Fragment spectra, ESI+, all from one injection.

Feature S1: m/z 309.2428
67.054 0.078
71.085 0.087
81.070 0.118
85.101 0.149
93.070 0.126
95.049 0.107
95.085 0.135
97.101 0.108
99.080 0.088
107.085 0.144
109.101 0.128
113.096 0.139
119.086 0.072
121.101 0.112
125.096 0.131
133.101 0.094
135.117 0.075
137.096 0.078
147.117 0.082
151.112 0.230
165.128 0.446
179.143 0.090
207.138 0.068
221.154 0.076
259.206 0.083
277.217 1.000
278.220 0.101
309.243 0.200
Ion formula C19H33O3+; adduct and structure open. Likely class: Fatty Acyls. (p = 1.00). tR 17.9 min.
Peaks:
  309.243: precursor
  277.217: C18H29O2+ loss of CH4O
  259.206: C18H27O+ loss of CH6O2
  221.154: C14H21O2+ loss of C5H12O
  207.138: C13H19O2+ loss of C6H14O
  179.143: C12H19O+ loss of C7H14O2
  165.128: C11H17O+ loss of C8H16O2
  151.112: C10H15O+ loss of C9H18O2
  147.117: C11H15+ loss of C8H18O3
  137.096: C9H13O+ loss of C10H20O2
  135.117: C10H15+ loss of C9H18O3
  133.101: C10H13+ loss of C9H20O3
  125.096: C8H13O+ loss of C11H20O2
  121.101: C9H13+ loss of C10H20O3
  119.086: C9H11+ loss of C10H22O3
  113.096: C7H13O+ loss of C12H20O2
  109.101: C8H13+
  107.085: C8H11+
  99.080: C6H11O+
  97.101: C7H13+
  95.085: C7H11+
  95.049: C6H7O+
  93.070: C7H9+
  85.101: C6H13+
  81.070: C6H9+
  71.085: C5H11+
  67.054: C5H7+

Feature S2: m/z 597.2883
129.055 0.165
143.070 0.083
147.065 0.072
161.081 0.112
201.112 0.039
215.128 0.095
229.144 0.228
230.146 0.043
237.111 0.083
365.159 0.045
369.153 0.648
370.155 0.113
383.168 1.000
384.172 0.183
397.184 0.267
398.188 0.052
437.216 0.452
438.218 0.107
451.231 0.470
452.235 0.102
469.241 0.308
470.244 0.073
C28H46NaO12+; most likely C28H46O12 as [M+Na]+. No structure assigned. (p = 0.96). tR 17.7 min.
Peaks:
  469.241: C22H38NaO9+ loss of C6H8O3
  451.231: C22H36NaO8+ loss of C6H10O4
  383.168: C17H28NaO8+
  369.153: C16H26NaO8+
  365.159: C19H25O7+
  229.144: C12H21O4+
  215.128: C11H19O4+
  161.081: C7H13O4+
  147.065: C6H11O4+
  143.070: C7H11O3+
  129.055: C6H9O3+

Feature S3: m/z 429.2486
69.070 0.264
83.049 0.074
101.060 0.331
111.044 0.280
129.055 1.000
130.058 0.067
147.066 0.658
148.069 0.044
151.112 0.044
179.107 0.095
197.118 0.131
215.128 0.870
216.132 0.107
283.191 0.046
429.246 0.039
Ion formula C22H37O8+; adduct and structure open. (p = 0.99). tR 18.5 min.
Peaks:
  429.246: precursor
  283.191: C16H27O4+ loss of C6H10O4
  215.128: C11H19O4+
  197.118: C11H17O3+
  179.107: C11H15O2+
  151.112: C10H15O+
  147.066: C6H11O4+
  129.055: C6H9O3+
  111.044: C6H7O2+
  101.060: C5H9O2+
  83.049: C5H7O+
  69.070: C5H9+

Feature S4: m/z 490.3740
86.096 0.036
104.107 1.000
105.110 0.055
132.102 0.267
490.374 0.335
Ion formula C26H52NO7+; adduct and structure open. (p = 0.99). tR 17.8 min.
Peaks:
  490.374: precursor
  132.102: C6H14NO2+
  104.107: C5H14NO+

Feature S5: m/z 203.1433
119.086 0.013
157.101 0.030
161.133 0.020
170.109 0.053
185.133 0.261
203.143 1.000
Ion formula C14H19O+; adduct and structure open. (p = 1.00). tR 18.4 min.
Peaks:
  203.143: precursor
  185.133: C14H17+ loss of H2O
  170.109: C13H14+•
  161.133: C12H17+ loss of C2H2O
  157.101: C12H13+ loss of C2H6O
  119.086: C9H11+ loss of C5H8O

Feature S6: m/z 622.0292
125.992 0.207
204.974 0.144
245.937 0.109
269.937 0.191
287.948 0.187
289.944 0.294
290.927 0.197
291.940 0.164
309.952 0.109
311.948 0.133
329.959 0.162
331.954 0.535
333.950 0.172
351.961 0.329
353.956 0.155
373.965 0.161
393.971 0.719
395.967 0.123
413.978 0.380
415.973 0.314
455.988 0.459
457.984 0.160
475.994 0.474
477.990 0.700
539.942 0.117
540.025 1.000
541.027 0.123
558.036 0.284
No annotation. tR 18.0 min.

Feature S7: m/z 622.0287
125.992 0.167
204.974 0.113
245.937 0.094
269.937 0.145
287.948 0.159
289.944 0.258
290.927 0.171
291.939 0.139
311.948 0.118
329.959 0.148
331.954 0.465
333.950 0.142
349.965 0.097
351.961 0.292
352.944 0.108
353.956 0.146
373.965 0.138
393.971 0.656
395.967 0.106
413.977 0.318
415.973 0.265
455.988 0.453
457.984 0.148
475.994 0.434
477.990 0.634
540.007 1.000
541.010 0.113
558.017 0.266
Unknown. tR 18.1 min.

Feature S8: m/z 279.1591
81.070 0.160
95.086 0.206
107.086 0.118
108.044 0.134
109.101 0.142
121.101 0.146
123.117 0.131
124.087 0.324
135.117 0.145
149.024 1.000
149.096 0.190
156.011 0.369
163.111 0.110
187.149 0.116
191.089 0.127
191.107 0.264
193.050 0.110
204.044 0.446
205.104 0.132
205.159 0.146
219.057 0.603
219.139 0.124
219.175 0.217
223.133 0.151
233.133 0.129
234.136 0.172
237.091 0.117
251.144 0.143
Ion formula C16H23O4+; adduct and structure open. Likely class: Benzene and substituted derivatives. (p = 0.95). tR 18.1 min.
Peaks:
  223.133: C13H19O3+ loss of C3H4O
  219.139: C14H19O2+ loss of C2H4O2
  205.159: C14H21O+ loss of C2H2O3
  193.050: C10H9O4+ loss of C6H14
  191.107: C12H15O2+ loss of C4H8O2
  163.111: C11H15O+ loss of C5H8O3
  149.096: C10H13O+ loss of C6H10O3
  149.024: C8H5O3+ loss of C8H18O
  135.117: C10H15+ loss of C6H8O4
  123.117: C9H15+ loss of C7H8O4
  121.101: C9H13+ loss of C7H10O4
  109.101: C8H13+ loss of C8H10O4
  107.086: C8H11+ loss of C8H12O4
  95.086: C7H11+ loss of C9H12O4
  81.070: C6H9+ loss of C10H14O4
Structure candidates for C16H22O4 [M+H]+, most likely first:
  0.07 Octyl hydrogen phthalate, CCCCCCCCOC(=O)c1ccccc1C(=O)O
  0.03 Diisobutyl phthalate, CC(C)COC(=O)c1ccccc1C(=O)OCC(C)C
  0.03 MEHP, CCCCC(CC)COC(=O)c1ccccc1C(=O)O
  0.87 none of these

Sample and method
Source given for the study: environmental samples
Instrument: Q Exactive
Preparation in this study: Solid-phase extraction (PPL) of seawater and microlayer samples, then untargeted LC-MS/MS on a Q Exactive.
Extract: solid-phase extraction (PPL)
Setting: seaspray mesocosm
Material: total organic matter
Dataset: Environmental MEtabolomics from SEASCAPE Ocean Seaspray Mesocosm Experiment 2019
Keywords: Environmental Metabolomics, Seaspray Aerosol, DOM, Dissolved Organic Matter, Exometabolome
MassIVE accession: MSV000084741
